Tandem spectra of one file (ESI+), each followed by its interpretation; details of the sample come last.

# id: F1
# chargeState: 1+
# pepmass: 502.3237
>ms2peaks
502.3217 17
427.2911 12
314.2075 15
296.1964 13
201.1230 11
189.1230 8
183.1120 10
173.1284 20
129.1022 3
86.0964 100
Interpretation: Ion C23H44N5O7+, likely [M+H]+ of C23H43N5O7; structure open. Confidence 1.00. Eluted at 6.6 min.
Peak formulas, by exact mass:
  86.0964 C5H12N+
  173.1284 C8H17N2O2+
  183.1120 C9H15N2O2+
  189.1230 C8H17N2O3+
  201.1230 C9H17N2O3+
  296.1964 C15H26N3O3+
  314.2075 C15H28N3O4+
  427.2911 C21H39N4O5+ loss of C2H5NO2
  502.3217 C23H44N5O7+ (precursor)

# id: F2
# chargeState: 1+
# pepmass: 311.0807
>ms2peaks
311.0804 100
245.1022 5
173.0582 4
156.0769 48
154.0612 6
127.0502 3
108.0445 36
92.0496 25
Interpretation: Level 2: Sulfadimethoxine | C12H14N4O4S | [M+H]+ | O=S(=O)(Nc1cc(OC)nc(OC)n1)c1ccc(N)cc1. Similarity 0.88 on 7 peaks. Eluted at 7.0 min.
Peak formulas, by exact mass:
  92.0496 C6H6N+ from *c1ccc(N)cc1
  108.0445 C6H6NO+
  127.0502 C5H7N2O2+
  154.0612 C6H8N3O2+ from *Nc1cc(OC)nc(OC)n1
  156.0769 C6H10N3O2+ from *Nc1cc(OC)nc(OC)n1
  245.1022 C12H13N4O2+ loss of H2O2S
  311.0804 C12H15N4O4S+ (precursor)

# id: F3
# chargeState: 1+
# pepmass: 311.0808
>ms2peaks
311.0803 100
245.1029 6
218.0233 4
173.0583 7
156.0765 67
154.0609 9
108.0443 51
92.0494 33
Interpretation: Putatively Sulfadimethoxine (C12H14N4O4S, [M+H]+): N(c1cc(OC)nc(OC)n1)S(=O)(=O)c1ccc(N)cc1. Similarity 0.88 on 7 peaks. Eluted at 7.1 min.
Peak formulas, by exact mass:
  92.0494 C6H6N+ from *c1ccc(N)cc1
  108.0443 C6H6NO+
  154.0609 C6H8N3O2+ from *Nc1cc(OC)nc(OC)n1
  156.0765 C6H10N3O2+ from *Nc1cc(OC)nc(OC)n1
  173.0583 C9H7N3O+•
  218.0233 C6H8N3O4S+ from *S(=O)(=O)Nc1cc(OC)nc(OC)n1
  245.1029 C12H13N4O2+ loss of H2O2S
  311.0803 C12H15N4O4S+ (precursor)

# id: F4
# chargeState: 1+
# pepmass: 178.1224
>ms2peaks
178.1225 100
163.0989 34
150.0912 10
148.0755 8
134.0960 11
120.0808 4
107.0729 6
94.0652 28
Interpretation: Ion C11H16NO+, likely [M+H]+ of C11H15NO; structure open. Confidence 0.89. Eluted at 9.1 min.
Peak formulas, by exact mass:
  94.0652 C6H8N+ loss of C5H8O
  107.0729 C7H9N+•
  120.0808 C8H10N+ loss of C3H6O
  134.0960 C9H12N+ loss of C2H4O
  148.0755 C9H10NO+ loss of C2H6
  150.0912 C9H12NO+ loss of C2H4
  163.0989 C10H13NO+•
  178.1225 C11H16NO+ (precursor)

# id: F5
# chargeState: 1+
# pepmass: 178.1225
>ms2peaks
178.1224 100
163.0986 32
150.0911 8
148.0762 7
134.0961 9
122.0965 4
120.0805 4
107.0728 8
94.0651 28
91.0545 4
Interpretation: Ion C11H16NO+, likely [M+H]+ of C11H15NO; structure open. Confidence 0.89. Eluted at 9.2 min.
Peak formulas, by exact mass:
  91.0545 C7H7+ loss of C4H9NO
  94.0651 C6H8N+ loss of C5H8O
  107.0728 C7H9N+•
  120.0805 C8H10N+ loss of C3H6O
  122.0965 C8H12N+ loss of C3H4O
  134.0961 C9H12N+ loss of C2H4O
  148.0762 C9H10NO+ loss of C2H6
  150.0911 C9H12NO+ loss of C2H4
  163.0986 C10H13NO+•
  178.1224 C11H16NO+ (precursor)

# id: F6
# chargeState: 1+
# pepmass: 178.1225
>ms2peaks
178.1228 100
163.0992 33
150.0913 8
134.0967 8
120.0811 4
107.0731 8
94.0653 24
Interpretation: Ion C11H16NO+, likely [M+H]+ of C11H15NO; structure open. Confidence 0.88. Eluted at 9.4 min.
Peak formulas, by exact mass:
  94.0653 C6H8N+ loss of C5H8O
  107.0731 C7H9N+•
  120.0811 C8H10N+ loss of C3H6O
  134.0967 C9H12N+ loss of C2H4O
  150.0913 C9H12NO+ loss of C2H4
  163.0992 C10H13NO+•
  178.1228 C11H16NO+ (precursor)

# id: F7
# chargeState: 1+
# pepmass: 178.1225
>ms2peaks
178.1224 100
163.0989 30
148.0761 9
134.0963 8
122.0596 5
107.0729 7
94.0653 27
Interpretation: Ion C11H16NO+, likely [M+H]+ of C11H15NO; structure open. Confidence 0.88. Eluted at 9.4 min.
Peak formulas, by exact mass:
  94.0653 C6H8N+ loss of C5H8O
  107.0729 C7H9N+•
  122.0596 C7H8NO+ loss of C4H8
  134.0963 C9H12N+ loss of C2H4O
  148.0761 C9H10NO+ loss of C2H6
  163.0989 C10H13NO+•
  178.1224 C11H16NO+ (precursor)

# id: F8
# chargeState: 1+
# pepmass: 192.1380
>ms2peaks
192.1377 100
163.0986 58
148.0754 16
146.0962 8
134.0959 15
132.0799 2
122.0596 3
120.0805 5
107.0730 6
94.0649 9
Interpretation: Ion C12H18NO+, likely [M+H]+ of C12H17NO; structure open. Confidence 0.84. Eluted at 10.3 min.
Structure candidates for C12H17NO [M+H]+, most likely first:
  4-(diethylamino)-2-methylbenzaldehyde, CCN(CC)c1ccc(C=O)c(C)c1 0.17
  none of these 0.83
Peak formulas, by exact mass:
  94.0649 C6H8N+ loss of C6H10O
  120.0805 C8H10N+ loss of C4H8O
  122.0596 C7H8NO+ loss of C5H10
  134.0959 C9H12N+ loss of C3H6O
  146.0962 C10H12N+ loss of C2H6O
  148.0754 C9H10NO+ loss of C3H8
  163.0986 C10H13NO+•
  192.1377 C12H18NO+ (precursor)

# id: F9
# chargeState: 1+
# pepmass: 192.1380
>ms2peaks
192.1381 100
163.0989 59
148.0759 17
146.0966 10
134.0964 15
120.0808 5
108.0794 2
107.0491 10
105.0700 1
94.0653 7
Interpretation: Ion C12H18NO+, likely [M+H]+ of C12H17NO; structure open. Confidence 0.84. Eluted at 10.3 min.
Structure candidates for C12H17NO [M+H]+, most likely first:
  4-(diethylamino)-2-methylbenzaldehyde, CCN(CC)c1ccc(C=O)c(C)c1 0.17
  none of these 0.83
Peak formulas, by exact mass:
  94.0653 C6H8N+ loss of C6H10O
  107.0491 C7H7O+ loss of C5H11N
  120.0808 C8H10N+ loss of C4H8O
  134.0964 C9H12N+ loss of C3H6O
  146.0966 C10H12N+ loss of C2H6O
  148.0759 C9H10NO+ loss of C3H8
  163.0989 C10H13NO+•
  192.1381 C12H18NO+ (precursor)

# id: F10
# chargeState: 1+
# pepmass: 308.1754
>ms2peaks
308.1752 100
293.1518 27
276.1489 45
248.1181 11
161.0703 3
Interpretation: Ion C19H22N3O+, likely [M+H]+ of C19H21N3O; structure open. Confidence 0.97. Eluted at 10.5 min.
Structure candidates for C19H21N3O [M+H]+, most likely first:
  COC1=CC(c2ccc[nH]2)=NC1=C(C)c1[nH]cc2c1CCCC2 0.06
  COC1=CC(c2ccc[nH]2)=NC1=Cc1cc2c([nH]1)CCCC2C (in silico) 0.05
  COC1=CC(c2ccc[nH]2)=NC1=C(C)c1[nH]c(C)c2c1CCC2 0.03
  COC1=CC(c2ccc[nH]2)=NC1=Cc1c[nH]c2c1CC(C)CC2 0.03
  none of these 0.83
Peak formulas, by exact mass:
  161.0703 C9H9N2O+
  248.1181 C16H14N3+ loss of C3H8O
  276.1489 C18H18N3+ loss of CH4O
  293.1518 C18H19N3O+•
  308.1752 C19H22N3O+ (precursor)

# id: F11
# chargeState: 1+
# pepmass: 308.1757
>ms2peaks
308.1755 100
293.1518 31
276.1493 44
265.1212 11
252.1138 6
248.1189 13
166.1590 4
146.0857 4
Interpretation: Ion C19H22N3O+, likely [M+H]+ of C19H21N3O; structure open. Confidence 0.97. Eluted at 10.5 min.
Structure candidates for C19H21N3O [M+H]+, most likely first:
  COC1=CC(c2ccc[nH]2)=NC1=C(C)c1[nH]cc2c1CCCC2 0.06
  COC1=CC(c2ccc[nH]2)=NC1=Cc1cc2c([nH]1)CCCC2C (in silico) 0.05
  COC1=CC(c2ccc[nH]2)=NC1=C(C)c1[nH]c(C)c2c1CCC2 0.03
  COC1=CC(c2ccc[nH]2)=NC1=Cc1c[nH]c2c1CC(C)CC2 0.03
  none of these 0.83
Peak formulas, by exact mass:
  248.1189 C16H14N3+ loss of C3H8O
  252.1138 C15H14N3O+ loss of C4H8
  265.1212 C16H15N3O+•
  276.1493 C18H18N3+ loss of CH4O
  293.1518 C18H19N3O+•
  308.1755 C19H22N3O+ (precursor)

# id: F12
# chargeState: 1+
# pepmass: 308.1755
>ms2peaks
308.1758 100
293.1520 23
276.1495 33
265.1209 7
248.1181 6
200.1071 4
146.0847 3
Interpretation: Ion C19H22N3O+, likely [M+H]+ of C19H21N3O; structure open. Confidence 0.97. Eluted at 10.5 min.
Structure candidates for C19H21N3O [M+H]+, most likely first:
  COC1=CC(c2ccc[nH]2)=NC1=C(C)c1[nH]cc2c1CCCC2 0.06
  COC1=CC(c2ccc[nH]2)=NC1=Cc1cc2c([nH]1)CCCC2C (in silico) 0.05
  COC1=CC(c2ccc[nH]2)=NC1=C(C)c1[nH]c(C)c2c1CCC2 0.03
  COC1=CC(c2ccc[nH]2)=NC1=Cc1c[nH]c2c1CC(C)CC2 0.03
  none of these 0.83
Peak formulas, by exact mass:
  200.1071 C13H14NO+
  248.1181 C16H14N3+ loss of C3H8O
  265.1209 C16H15N3O+•
  276.1495 C18H18N3+ loss of CH4O
  293.1520 C18H19N3O+•
  308.1758 C19H22N3O+ (precursor)

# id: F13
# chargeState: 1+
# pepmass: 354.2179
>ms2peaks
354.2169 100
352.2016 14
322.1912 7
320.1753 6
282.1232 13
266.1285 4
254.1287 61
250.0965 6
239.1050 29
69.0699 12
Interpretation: Ion C21H28N3O2+, likely [M+H]+ of C21H27N3O2; structure open. Confidence 0.94. Eluted at 10.6 min.
Peak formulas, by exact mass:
  69.0699 C5H9+
  239.1050 C14H13N3O+•
  254.1287 C15H16N3O+
  266.1285 C16H16N3O+ loss of C5H12O
  282.1232 C16H16N3O2+ loss of C5H12
  320.1753 C20H22N3O+ loss of CH6O
  322.1912 C20H24N3O+ loss of CH4O
  354.2169 C21H28N3O2+ (precursor)

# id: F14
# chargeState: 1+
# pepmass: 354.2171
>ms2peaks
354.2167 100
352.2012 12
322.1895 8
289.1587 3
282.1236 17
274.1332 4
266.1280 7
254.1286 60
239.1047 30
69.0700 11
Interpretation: Ion C21H28N3O2+, likely [M+H]+ of C21H27N3O2; structure open. Confidence 0.93. Eluted at 10.6 min.
Peak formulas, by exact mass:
  69.0700 C5H9+
  239.1047 C14H13N3O+•
  254.1286 C15H16N3O+
  266.1280 C16H16N3O+ loss of C5H12O
  274.1332 C18H16N3+ loss of C3H12O2
  282.1236 C16H16N3O2+ loss of C5H12
  354.2167 C21H28N3O2+ (precursor)

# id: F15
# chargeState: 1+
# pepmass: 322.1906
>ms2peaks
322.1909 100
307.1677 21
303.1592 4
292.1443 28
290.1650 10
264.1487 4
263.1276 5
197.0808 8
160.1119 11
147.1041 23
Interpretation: Level 3: C20H23N3O | [M+H]+ | Cycloprodigiosin or isomer | COC1=CC(c2ccc[nH]2)=NC1=Cc1[nH]c(C)c2c1C(C)CCC2. Eluted at 10.7 min.
Peak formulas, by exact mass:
  147.1041 C10H13N+•
  160.1119 C11H14N+
  264.1487 C17H18N3+ loss of C3H6O
  290.1650 C19H20N3+ loss of CH4O
  292.1443 C18H18N3O+ loss of C2H6
  307.1677 C19H21N3O+•
  322.1909 C20H24N3O+ (precursor)

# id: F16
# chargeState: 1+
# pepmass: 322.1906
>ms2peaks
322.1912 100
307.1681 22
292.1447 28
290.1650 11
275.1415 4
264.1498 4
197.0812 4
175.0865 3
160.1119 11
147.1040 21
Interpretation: C20H23N3O, [M+H]+: Cycloprodigiosin or an isomer (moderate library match). [nH]1cccc1C1=NC(=Cc2[nH]c(C)c3c2C(C)CCC3)C(OC)=C1. Eluted at 10.8 min.
Peak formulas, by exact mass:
  147.1040 C10H13N+•
  160.1119 C11H14N+
  175.0865 C10H11N2O+
  264.1498 C17H18N3+ loss of C3H6O
  275.1415 C18H17N3+•
  290.1650 C19H20N3+ loss of CH4O
  292.1447 C18H18N3O+ loss of C2H6
  307.1681 C19H21N3O+•
  322.1912 C20H24N3O+ (precursor)

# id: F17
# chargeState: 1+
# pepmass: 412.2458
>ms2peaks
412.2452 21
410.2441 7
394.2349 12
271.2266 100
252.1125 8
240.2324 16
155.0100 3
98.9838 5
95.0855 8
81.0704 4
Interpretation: [M+H]+ of LPE 13:0, C18H38NO7P (rule-based lipid annotation). Eluted at 10.8 min.
Peak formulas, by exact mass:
  95.0855 C7H11+
  98.9838 H4O4P+
  240.2324 C15H30NO+
  271.2266 C16H31O3+
  394.2349 C18H37NO6P+ loss of H2O
  412.2452 C18H39NO7P+ (precursor)

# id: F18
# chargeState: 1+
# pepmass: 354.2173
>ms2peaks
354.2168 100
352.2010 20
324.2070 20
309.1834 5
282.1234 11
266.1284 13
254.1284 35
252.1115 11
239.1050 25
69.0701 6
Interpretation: Ion C21H28N3O2+, likely [M+H]+ of C21H27N3O2; structure open. Confidence 0.97. Eluted at 10.8 min.
Peak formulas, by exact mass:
  69.0701 C5H9+
  239.1050 C14H13N3O+•
  254.1284 C15H16N3O+
  266.1284 C16H16N3O+ loss of C5H12O
  282.1234 C16H16N3O2+ loss of C5H12
  309.1834 C19H23N3O+•
  324.2070 C20H26N3O+ loss of CH2O
  354.2168 C21H28N3O2+ (precursor)

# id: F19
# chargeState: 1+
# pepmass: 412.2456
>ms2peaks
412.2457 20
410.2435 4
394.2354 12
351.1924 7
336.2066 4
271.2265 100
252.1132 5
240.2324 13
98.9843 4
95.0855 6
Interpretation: Level 3: LPE 13:0 | C18H38NO7P | [M+H]+. Eluted at 10.9 min.
Peak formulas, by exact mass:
  95.0855 C7H11+
  240.2324 C15H30NO+
  271.2265 C16H31O3+
  351.1924 C16H32O6P+ loss of C2H7NO
  394.2354 C18H37NO6P+ loss of H2O

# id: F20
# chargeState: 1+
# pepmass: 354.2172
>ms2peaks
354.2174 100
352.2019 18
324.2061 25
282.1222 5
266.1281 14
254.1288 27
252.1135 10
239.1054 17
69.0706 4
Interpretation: Ion C21H28N3O2+, likely [M+H]+ of C21H27N3O2; structure open. Confidence 0.97. Eluted at 10.9 min.
Peak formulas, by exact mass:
  69.0706 C5H9+
  239.1054 C14H13N3O+•
  252.1135 C15H14N3O+
  254.1288 C15H16N3O+
  266.1281 C16H16N3O+ loss of C5H12O
  324.2061 C20H26N3O+ loss of CH2O
  354.2174 C21H28N3O2+ (precursor)

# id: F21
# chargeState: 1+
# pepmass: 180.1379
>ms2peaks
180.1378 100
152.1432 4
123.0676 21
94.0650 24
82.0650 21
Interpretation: Composition C11H18NO+; not identified further. Confidence 1.00. Eluted at 10.9 min.
Peak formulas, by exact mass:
  82.0650 C5H8N+ loss of C6H10O
  94.0650 C6H8N+ loss of C5H10O
  123.0676 C7H9NO+•
  152.1432 C10H18N+ loss of CO
  180.1378 C11H18NO+ (precursor)

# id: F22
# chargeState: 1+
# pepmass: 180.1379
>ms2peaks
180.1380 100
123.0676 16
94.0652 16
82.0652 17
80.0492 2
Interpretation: Composition C11H18NO+; not identified further. Confidence 1.00. Eluted at 11.0 min.
Peak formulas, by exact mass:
  80.0492 C5H6N+
  82.0652 C5H8N+ loss of C6H10O
  94.0652 C6H8N+ loss of C5H10O
  123.0676 C7H9NO+•
  180.1380 C11H18NO+ (precursor)

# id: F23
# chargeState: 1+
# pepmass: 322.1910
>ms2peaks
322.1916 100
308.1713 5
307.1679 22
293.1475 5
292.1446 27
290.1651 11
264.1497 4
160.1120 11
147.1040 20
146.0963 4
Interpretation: C20H23N3O, seen as [M+H]+. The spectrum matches Cycloprodigiosin, COC1=CC(c2ccc[nH]2)=NC1=Cc1[nH]c(C)c2c1C(C)CCC2 (MSI level 2). Eluted at 11.0 min.
Peak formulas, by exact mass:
  146.0963 C10H12N+
  147.1040 C10H13N+•
  160.1120 C11H14N+
  264.1497 C17H18N3+ loss of C3H6O
  290.1651 C19H20N3+ loss of CH4O
  292.1446 C18H18N3O+ loss of C2H6
  307.1679 C19H21N3O+•
  322.1916 C20H24N3O+ (precursor)

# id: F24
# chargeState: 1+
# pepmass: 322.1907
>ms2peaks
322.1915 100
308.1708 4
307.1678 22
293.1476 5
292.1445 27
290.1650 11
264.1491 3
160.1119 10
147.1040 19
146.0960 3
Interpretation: C20H23N3O, seen as [M+H]+. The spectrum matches Cycloprodigiosin, COC1=CC(c2ccc[nH]2)=NC1=Cc1[nH]c(C)c2c1C(C)CCC2 (MSI level 2). Eluted at 11.0 min.
Peak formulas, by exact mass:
  146.0960 C10H12N+
  147.1040 C10H13N+•
  160.1119 C11H14N+
  264.1491 C17H18N3+ loss of C3H6O
  290.1650 C19H20N3+ loss of CH4O
  292.1445 C18H18N3O+ loss of C2H6
  307.1678 C19H21N3O+•
  322.1915 C20H24N3O+ (precursor)

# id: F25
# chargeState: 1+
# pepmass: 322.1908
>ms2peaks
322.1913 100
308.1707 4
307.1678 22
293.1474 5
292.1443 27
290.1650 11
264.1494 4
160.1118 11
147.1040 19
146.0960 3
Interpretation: Cycloprodigiosin, C20H23N3O, [M+H]+, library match (level 2). SMILES COC1=CC(c2ccc[nH]2)=NC1=Cc1[nH]c(C)c2c1C(C)CCC2. Eluted at 11.0 min.
Peak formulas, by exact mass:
  146.0960 C10H12N+
  147.1040 C10H13N+•
  160.1118 C11H14N+
  264.1494 C17H18N3+ loss of C3H6O
  290.1650 C19H20N3+ loss of CH4O
  292.1443 C18H18N3O+ loss of C2H6
  307.1678 C19H21N3O+•
  322.1913 C20H24N3O+ (precursor)

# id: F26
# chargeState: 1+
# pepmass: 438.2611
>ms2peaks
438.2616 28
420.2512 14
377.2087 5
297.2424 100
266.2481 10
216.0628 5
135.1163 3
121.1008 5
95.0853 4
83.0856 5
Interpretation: Fragments are those of a lysophosphatidylethanolamine. Mass fits LPE 15:1, C20H40NO7P, as [M+H]+. The chain is known only by its carbons and double bonds. Eluted at 11.2 min.
Peak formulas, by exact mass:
  83.0856 C6H11+
  121.1008 C9H13+
  216.0628 C5H15NO6P+
  266.2481 C17H32NO+
  297.2424 C18H33O3+
  377.2087 C18H34O6P+ loss of C2H7NO
  420.2512 C20H39NO6P+ loss of H2O
  438.2616 C20H41NO7P+ (precursor)

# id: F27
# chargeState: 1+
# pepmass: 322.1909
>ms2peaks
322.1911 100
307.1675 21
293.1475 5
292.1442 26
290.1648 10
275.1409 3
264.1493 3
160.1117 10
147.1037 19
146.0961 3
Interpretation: C20H23N3O, seen as [M+H]+. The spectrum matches Cycloprodigiosin, C(=C1N=C(c2ccc[nH]2)C=C1OC)c1[nH]c(C)c2c1C(C)CCC2 (MSI level 2). Eluted at 11.2 min.
Peak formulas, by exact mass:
  146.0961 C10H12N+
  147.1037 C10H13N+•
  160.1117 C11H14N+
  264.1493 C17H18N3+ loss of C3H6O
  275.1409 C18H17N3+•
  290.1648 C19H20N3+ loss of CH4O
  292.1442 C18H18N3O+ loss of C2H6
  307.1675 C19H21N3O+•
  322.1911 C20H24N3O+ (precursor)

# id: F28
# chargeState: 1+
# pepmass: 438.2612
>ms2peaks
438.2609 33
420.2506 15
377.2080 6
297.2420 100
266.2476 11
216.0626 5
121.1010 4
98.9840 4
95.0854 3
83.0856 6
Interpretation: Fragments are those of a lysophosphatidylethanolamine. Mass fits LPE 15:1, C20H40NO7P, as [M+H]+. The chain is known only by its carbons and double bonds. Eluted at 11.2 min.
Peak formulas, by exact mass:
  83.0856 C6H11+
  121.1010 C9H13+
  216.0626 C5H15NO6P+
  266.2476 C17H32NO+
  297.2420 C18H33O3+
  377.2080 C18H34O6P+ loss of C2H7NO
  420.2506 C20H39NO6P+ loss of H2O
  438.2609 C20H41NO7P+ (precursor)

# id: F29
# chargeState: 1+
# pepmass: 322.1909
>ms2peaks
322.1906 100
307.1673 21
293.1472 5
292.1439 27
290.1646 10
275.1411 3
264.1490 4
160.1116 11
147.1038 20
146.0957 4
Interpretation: Neutral formula C20H23N3O ([M+H]+); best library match Cycloprodigiosin, SMILES COC1=CC(c2ccc[nH]2)=NC1=Cc1[nH]c(C)c2c1C(C)CCC2. Eluted at 11.3 min.
Peak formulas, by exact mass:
  146.0957 C10H12N+
  147.1038 C10H13N+•
  160.1116 C11H14N+
  264.1490 C17H18N3+ loss of C3H6O
  275.1411 C18H17N3+•
  290.1646 C19H20N3+ loss of CH4O
  292.1439 C18H18N3O+ loss of C2H6
  307.1673 C19H21N3O+•
  322.1906 C20H24N3O+ (precursor)

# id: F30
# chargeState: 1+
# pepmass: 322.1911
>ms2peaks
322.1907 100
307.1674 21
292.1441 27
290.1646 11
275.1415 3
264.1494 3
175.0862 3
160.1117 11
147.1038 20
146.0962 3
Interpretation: [M+H]+ of Cycloprodigiosin (C20H23N3O); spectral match. COC1=CC(c2ccc[nH]2)=NC1=Cc1[nH]c(C)c2c1C(C)CCC2. Eluted at 11.3 min.
Peak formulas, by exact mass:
  146.0962 C10H12N+
  147.1038 C10H13N+•
  160.1117 C11H14N+
  175.0862 C10H11N2O+ from *C=C1N=C(c2ccc[nH]2)C=C1OC
  264.1494 C17H18N3+ loss of C3H6O
  275.1415 C18H17N3+•
  290.1646 C19H20N3+ loss of CH4O
  292.1441 C18H18N3O+ loss of C2H6
  307.1674 C19H21N3O+•
  322.1907 C20H24N3O+ (precursor)

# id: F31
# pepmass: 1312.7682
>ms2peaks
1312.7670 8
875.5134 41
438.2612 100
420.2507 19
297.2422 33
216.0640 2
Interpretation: No annotation. Eluted at 11.3 min.

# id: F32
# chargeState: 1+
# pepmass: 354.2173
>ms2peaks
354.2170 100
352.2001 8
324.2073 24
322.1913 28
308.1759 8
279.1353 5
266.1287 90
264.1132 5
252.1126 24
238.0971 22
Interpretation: Ion C21H28N3O2+, likely [M+H]+ of C21H27N3O2; structure open. Confidence 0.98. Eluted at 11.3 min.
Peak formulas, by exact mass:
  238.0971 C14H12N3O+
  252.1126 C15H14N3O+
  266.1287 C16H16N3O+ loss of C5H12O
  308.1759 C19H22N3O+ loss of C2H6O
  322.1913 C20H24N3O+ loss of CH4O
  324.2073 C20H26N3O+ loss of CH2O
  354.2170 C21H28N3O2+ (precursor)

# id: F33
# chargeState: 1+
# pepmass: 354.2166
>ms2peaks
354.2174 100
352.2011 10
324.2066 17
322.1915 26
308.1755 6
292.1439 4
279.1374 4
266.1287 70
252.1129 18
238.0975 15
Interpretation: Ion C21H28N3O2+, likely [M+H]+ of C21H27N3O2; structure open. Confidence 0.98. Eluted at 11.3 min.
Peak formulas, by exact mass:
  238.0975 C14H12N3O+
  252.1129 C15H14N3O+
  266.1287 C16H16N3O+ loss of C5H12O
  279.1374 C19H19O2+ loss of C2H9N3
  292.1439 C18H18N3O+ loss of C3H10O
  308.1755 C19H22N3O+ loss of C2H6O
  322.1915 C20H24N3O+ loss of CH4O
  324.2066 C20H26N3O+ loss of CH2O
  354.2174 C21H28N3O2+ (precursor)

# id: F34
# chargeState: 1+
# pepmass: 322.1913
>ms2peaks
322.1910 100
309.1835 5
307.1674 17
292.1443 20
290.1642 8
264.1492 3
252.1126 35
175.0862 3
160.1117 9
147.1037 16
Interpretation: [M+H]+ of C20H23N3O. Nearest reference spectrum Cycloprodigiosin, COC1=CC(c2ccc[nH]2)=NC1=Cc1[nH]c(C)c2c1C(C)CCC2; the fit is partial, so an isomer is as likely. May be an in-source fragment of F33. Eluted at 11.4 min.
Peak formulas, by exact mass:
  147.1037 C10H13N+•
  160.1117 C11H14N+
  175.0862 C10H11N2O+
  252.1126 C15H14N3O+ loss of C5H10
  264.1492 C17H18N3+ loss of C3H6O
  290.1642 C19H20N3+ loss of CH4O
  292.1443 C18H18N3O+ loss of C2H6
  307.1674 C19H21N3O+•
  322.1910 C20H24N3O+ (precursor)

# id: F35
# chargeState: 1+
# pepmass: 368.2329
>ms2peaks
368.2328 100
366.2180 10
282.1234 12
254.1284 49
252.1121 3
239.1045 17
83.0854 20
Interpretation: Ion C22H30N3O2+, likely [M+H]+ of C22H29N3O2; structure open. Confidence 0.84. Eluted at 11.5 min.
Peak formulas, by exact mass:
  83.0854 C6H11+
  239.1045 C14H13N3O+•
  252.1121 C15H14N3O+
  254.1284 C15H16N3O+
  282.1234 C16H16N3O2+ loss of C6H14
  368.2328 C22H30N3O2+ (precursor)

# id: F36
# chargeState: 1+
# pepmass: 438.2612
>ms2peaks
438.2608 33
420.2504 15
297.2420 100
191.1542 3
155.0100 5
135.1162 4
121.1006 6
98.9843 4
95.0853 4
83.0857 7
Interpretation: Fragments are those of a lysophosphatidylethanolamine. Mass fits LPE 15:1, C20H40NO7P, as [M+H]+. Eluted at 11.5 min.
Peak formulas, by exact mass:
  83.0857 C6H11+
  95.0853 C7H11+
  98.9843 H4O4P+
  121.1006 C9H13+
  135.1162 C10H15+
  155.0100 C3H8O5P+
  297.2420 C18H33O3+
  420.2504 C20H39NO6P+ loss of H2O
  438.2608 C20H41NO7P+ (precursor)

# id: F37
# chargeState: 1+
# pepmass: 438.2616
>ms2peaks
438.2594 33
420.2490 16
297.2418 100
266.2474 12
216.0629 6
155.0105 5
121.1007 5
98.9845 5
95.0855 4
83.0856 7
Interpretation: lysophosphatidylethanolamine; LPE 15:1; C20H40NO7P; [M+H]+. Eluted at 11.5 min.
Peak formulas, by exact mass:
  83.0856 C6H11+
  95.0855 C7H11+
  98.9845 H4O4P+
  121.1007 C9H13+
  155.0105 C3H8O5P+
  216.0629 C5H15NO6P+
  266.2474 C17H32NO+
  297.2418 C18H33O3+
  420.2490 C20H39NO6P+ loss of H2O
  438.2594 C20H41NO7P+ (precursor)

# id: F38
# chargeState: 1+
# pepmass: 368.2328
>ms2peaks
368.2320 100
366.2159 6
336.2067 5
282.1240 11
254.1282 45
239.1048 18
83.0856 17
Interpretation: Ion C22H30N3O2+, likely [M+H]+ of C22H29N3O2; structure open. Confidence 0.84. Eluted at 11.5 min.
Peak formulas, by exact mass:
  83.0856 C6H11+
  239.1048 C14H13N3O+•
  254.1282 C15H16N3O+
  282.1240 C16H16N3O2+ loss of C6H14
  336.2067 C21H26N3O+ loss of CH4O
  368.2320 C22H30N3O2+ (precursor)

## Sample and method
Species: Pseudoalteromonas
Instrument: impact II
Preparation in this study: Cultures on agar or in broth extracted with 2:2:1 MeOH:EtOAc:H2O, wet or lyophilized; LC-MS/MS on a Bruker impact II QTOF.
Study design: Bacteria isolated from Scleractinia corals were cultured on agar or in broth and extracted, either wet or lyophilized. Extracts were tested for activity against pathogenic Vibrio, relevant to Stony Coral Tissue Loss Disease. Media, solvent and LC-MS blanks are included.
Run details: strain: DL2-2.2; medium: agar; extract: Lyophilized
Title: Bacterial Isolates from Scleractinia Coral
